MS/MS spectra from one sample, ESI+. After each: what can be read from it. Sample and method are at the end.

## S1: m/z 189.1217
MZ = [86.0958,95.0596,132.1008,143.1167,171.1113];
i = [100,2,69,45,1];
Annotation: Fragments: 143.1167 C7H15N2O+, 132.1008 C6H14NO2+, 86.0958 C5H12N+. C8H17N2O3+; most likely C8H16N2O3 as [M+H]+. No structure assigned. Likely class: Carboxylic acids and derivatives. Estimated probability 0.98. It comes off at 0.6 min.
Structure candidates for C8H16N2O3 [M+H]+, most likely first: Gly-Ile, CCC(C)C(NC(=O)CN)C(=O)O 0.16; Gly-Leu, CC(C)CC(NC(=O)CN)C(=O)O 0.12; not listed 0.72

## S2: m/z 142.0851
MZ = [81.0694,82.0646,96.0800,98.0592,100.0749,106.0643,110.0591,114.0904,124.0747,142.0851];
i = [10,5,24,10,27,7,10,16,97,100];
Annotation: C7H12NO2+; most likely C7H11NO2 as [M+H]+. No structure assigned. Estimated probability 0.81. It comes off at 0.6 min.

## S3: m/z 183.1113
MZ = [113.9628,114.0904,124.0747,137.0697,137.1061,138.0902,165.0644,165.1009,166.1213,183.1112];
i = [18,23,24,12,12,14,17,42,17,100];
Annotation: Ion formula probably C9H15N2O2+. Estimated probability 0.65. It comes off at 0.7 min.

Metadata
Organism: Homo sapiens
MS platform: Q Exactive
Extract: methanol-water (1:1)
Clinical group: no disease reported
Material: tooth powder
Method: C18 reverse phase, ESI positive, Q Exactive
Data set: phase2 1000 teeth
Repository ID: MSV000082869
